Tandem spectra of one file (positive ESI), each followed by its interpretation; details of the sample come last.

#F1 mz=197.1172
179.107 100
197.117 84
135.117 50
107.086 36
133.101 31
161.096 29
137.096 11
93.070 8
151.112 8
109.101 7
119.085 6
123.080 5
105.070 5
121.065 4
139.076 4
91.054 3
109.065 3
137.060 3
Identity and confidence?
C11H16O3, seen as [M+H]+. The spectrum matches Loliolide, CC1(C)CC(O)CC2(C)OC(=O)C=C12 (MSI level 2). (Organoheterocyclic compounds > Benzofurans). It comes off at 4.6 min.
Fragment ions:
  m/z 91.054 C7H7+
  m/z 93.070 C7H9+
  m/z 105.070 C8H9+ (loss of C3H8O3)
  m/z 107.086 C8H11+ (loss of C3H6O3)
  m/z 109.065 C7H9O+ (loss of C4H8O2)
  m/z 109.101 C8H13+ (loss of C3H4O3)
  m/z 119.085 C9H11+ (loss of C2H6O3)
  m/z 121.065 C8H9O+ (loss of C3H8O2)
  m/z 133.101 C10H13+ (loss of CH2O2 + H2O)
  m/z 135.117 C10H15+ (loss of CH2O3)
  m/z 137.060 C8H9O2+ (loss of C3H8O)
  m/z 137.096 C9H13O+ (loss of C2H4O2)
  m/z 151.112 C10H15O+ (loss of CH2O2)
  m/z 161.096 C11H13O+ (loss of 2 H2O)
  m/z 179.107 C11H15O2+ (loss of H2O)
  m/z 197.117 C11H17O3+ (precursor)

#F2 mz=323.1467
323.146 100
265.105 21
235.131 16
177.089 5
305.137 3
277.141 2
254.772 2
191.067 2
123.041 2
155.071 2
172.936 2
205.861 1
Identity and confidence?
Ion C15H24NaO6+, likely [M+Na]+ of C15H24O6; structure open. (p = 0.96). It comes off at 4.2 min.
Fragment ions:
  m/z 123.041 C5H8NaO2+
  m/z 155.071 C8H11O3+
  m/z 177.089 C9H14NaO2+
  m/z 191.067 C9H12NaO3+
  m/z 235.131 C12H20NaO3+ (loss of C3H4O3)
  m/z 265.105 C12H18NaO5+ (loss of C3H6O)
  m/z 277.141 C14H22NaO4+ (loss of CH2O2)
  m/z 305.137 C15H22NaO5+ (loss of H2O)
  m/z 323.146 C15H24NaO6+ (precursor)

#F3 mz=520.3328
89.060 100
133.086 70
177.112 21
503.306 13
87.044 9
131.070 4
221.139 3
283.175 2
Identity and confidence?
Neutral formula C22H46O12 ([M+NH4]+); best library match undecaethylene glycol, SMILES OCCOCCOCCOCCOCCOCCOCCOCCOCCOCCOCCO. (Organooxygen compounds). It comes off at 4.3 min.
Fragment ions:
  m/z 87.044 C4H7O2+
  m/z 89.060 C4H9O2+ (piece *CCOCCO)
  m/z 131.070 C6H11O3+
  m/z 133.086 C6H13O3+ (piece *CCOCCOCCO)
  m/z 177.112 C8H17O4+ (piece *CCOCCOCCOCCO)
  m/z 221.139 C10H21O5+ (piece *CCOCCOCCOCCOCCO)
  m/z 503.306 C22H47O12+ (loss of NH3)

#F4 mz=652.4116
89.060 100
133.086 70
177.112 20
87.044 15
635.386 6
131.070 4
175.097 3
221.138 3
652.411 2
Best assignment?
Level 3: C28H58O15 | [M+NH4]+ | HO-PEG14-OH or isomer | OCCOCCOCCOCCOCCOCCOCCOCCOCCOCCOCCOCCOCCOCCO. It comes off at 4.8 min.
Fragment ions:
  m/z 87.044 C4H7O2+
  m/z 89.060 C4H9O2+
  m/z 131.070 C6H11O3+
  m/z 133.086 C6H13O3+
  m/z 175.097 C8H15O4+
  m/z 177.112 C8H17O4+
  m/z 221.138 C10H21O5+
  m/z 635.386 C28H59O15+ (loss of NH3)
  m/z 652.411 C28H62NO15+ (precursor)

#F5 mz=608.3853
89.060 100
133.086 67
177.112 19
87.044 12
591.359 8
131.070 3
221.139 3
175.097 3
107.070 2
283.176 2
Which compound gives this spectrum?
Level 3: C26H54O14 | [M+NH4]+ | HO-PEG13-OH or isomer | OCCOCCOCCOCCOCCOCCOCCOCCOCCOCCOCCOCCOCCO. It comes off at 4.6 min.
Fragment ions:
  m/z 87.044 C4H7O2+
  m/z 89.060 C4H9O2+
  m/z 133.086 C6H13O3+
  m/z 177.112 C8H17O4+
  m/z 221.139 C10H21O5+

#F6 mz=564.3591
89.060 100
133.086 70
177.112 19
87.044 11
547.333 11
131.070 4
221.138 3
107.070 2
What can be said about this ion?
Putatively dodecaethylene glycol (C24H50O13, [M+NH4]+): OCCOCCOCCOCCOCCOCCOCCOCCOCCOCCOCCOCCO Regioisomers cannot be ruled out by MS2. Class: Organic oxygen compounds / Organooxygen compounds. It comes off at 4.5 min.
Fragment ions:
  m/z 87.044 C4H7O2+
  m/z 89.060 C4H9O2+ (piece *CCOCCO)
  m/z 131.070 C6H11O3+
  m/z 133.086 C6H13O3+ (piece *CCOCCOCCO)
  m/z 177.112 C8H17O4+ (piece *CCOCCOCCOCCO)
  m/z 221.138 C10H21O5+ (piece *CCOCCOCCOCCOCCO)
  m/z 547.333 C24H51O13+ (loss of NH3)

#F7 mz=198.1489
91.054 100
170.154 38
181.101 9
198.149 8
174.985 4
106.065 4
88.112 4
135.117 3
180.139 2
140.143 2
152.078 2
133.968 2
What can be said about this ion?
Ion formula C11H20NO2+; adduct and structure open. (p = 0.97). It comes off at 4.8 min.
Fragment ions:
  m/z 91.054 C7H7+
  m/z 106.065 C7H8N+ (loss of C4H12O2)
  m/z 170.154 C10H20NO+ (loss of CO)
  m/z 198.149 C11H20NO2+ (precursor)

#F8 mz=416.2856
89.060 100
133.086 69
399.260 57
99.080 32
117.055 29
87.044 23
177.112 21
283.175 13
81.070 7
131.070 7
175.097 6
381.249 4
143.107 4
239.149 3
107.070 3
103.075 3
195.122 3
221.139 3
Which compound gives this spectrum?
Ion C18H42NO9+, likely [M+NH4]+ of C18H38O9; structure open. (p = 0.95). It comes off at 4.4 min.
Fragment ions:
  m/z 81.070 C6H9+
  m/z 87.044 C4H7O2+
  m/z 89.060 C4H9O2+
  m/z 99.080 C6H11O+
  m/z 117.055 C5H9O3+
  m/z 131.070 C6H11O3+
  m/z 133.086 C6H13O3+
  m/z 175.097 C8H15O4+
  m/z 177.112 C8H17O4+
  m/z 283.175 C12H27O7+
  m/z 381.249 C18H37O8+ (loss of H2O + NH3)
  m/z 399.260 C18H39O9+ (loss of NH3)

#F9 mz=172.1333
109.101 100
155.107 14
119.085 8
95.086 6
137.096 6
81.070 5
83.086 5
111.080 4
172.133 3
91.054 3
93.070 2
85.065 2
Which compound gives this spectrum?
Ion formula C9H18NO2+; adduct and structure open. (p = 1.00). It comes off at 4.2 min.
Fragment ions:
  m/z 81.070 C6H9+ (loss of C3H9NO2)
  m/z 83.086 C6H11+ (loss of C3H7NO2)
  m/z 95.086 C7H11+ (loss of C2H7NO2)
  m/z 109.101 C8H13+ (loss of CH5NO2)
  m/z 111.080 C7H11O+ (loss of C2H7NO)
  m/z 119.085 C9H11+ (loss of 2 H2O + NH3)
  m/z 137.096 C9H13O+ (loss of H2O + NH3)
  m/z 155.107 C9H15O2+ (loss of NH3)
  m/z 172.133 C9H18NO2+ (precursor)

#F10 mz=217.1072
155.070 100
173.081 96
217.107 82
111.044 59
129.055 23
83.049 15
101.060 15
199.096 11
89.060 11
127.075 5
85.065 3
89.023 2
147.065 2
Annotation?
Ion formula C10H17O5+; adduct and structure open. (p = 0.99). It comes off at 4.6 min.
Fragment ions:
  m/z 83.049 C5H7O+
  m/z 89.060 C4H9O2+
  m/z 101.060 C5H9O2+
  m/z 111.044 C6H7O2+
  m/z 127.075 C7H11O2+ (loss of C3H6O3)
  m/z 129.055 C6H9O3+ (loss of C4H8O2)
  m/z 155.070 C8H11O3+ (loss of C2H6O2)
  m/z 173.081 C8H13O4+ (loss of C2H4O)
  m/z 199.096 C10H15O4+ (loss of H2O)
  m/z 217.107 C10H17O5+ (precursor)

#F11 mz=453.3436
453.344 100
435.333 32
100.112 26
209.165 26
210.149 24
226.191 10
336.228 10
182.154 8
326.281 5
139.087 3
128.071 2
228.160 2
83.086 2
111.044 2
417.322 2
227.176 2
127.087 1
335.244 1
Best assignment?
Ion formula C24H45N4O4+; adduct and structure open. Likely class: Lactams. (p = 1.00). It comes off at 4.7 min.
Fragment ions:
  m/z 83.086 C6H11+
  m/z 100.112 C6H14N+
  m/z 111.044 C6H7O2+
  m/z 127.087 C6H11N2O+
  m/z 128.071 C6H10NO2+
  m/z 139.087 C7H11N2O+
  m/z 182.154 C11H20NO+
  m/z 209.165 C12H21N2O+
  m/z 210.149 C12H20NO2+
  m/z 226.191 C12H24N3O+
  m/z 227.176 C12H23N2O2+
  m/z 228.160 C12H22NO3+
  m/z 326.281 C18H36N3O2+
  m/z 335.244 C18H31N4O2+
  m/z 336.228 C18H30N3O3+
  m/z 417.322 C24H41N4O2+ (loss of 2 H2O)
  m/z 435.333 C24H43N4O3+ (loss of H2O)
  m/z 453.344 C24H45N4O4+ (precursor)

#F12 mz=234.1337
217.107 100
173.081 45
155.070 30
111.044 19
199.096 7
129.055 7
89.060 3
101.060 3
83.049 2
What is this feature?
Ion formula C10H20NO5+; adduct and structure open. (p = 1.00). It comes off at 4.6 min.
Fragment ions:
  m/z 111.044 C6H7O2+
  m/z 129.055 C6H9O3+
  m/z 155.070 C8H11O3+ (loss of C2H9NO2)
  m/z 173.081 C8H13O4+ (loss of C2H7NO)
  m/z 199.096 C10H15O4+ (loss of H2O + NH3)
  m/z 217.107 C10H17O5+ (loss of NH3)

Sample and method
Mass spectrometer: Q Exactive
Run type: blank
Project: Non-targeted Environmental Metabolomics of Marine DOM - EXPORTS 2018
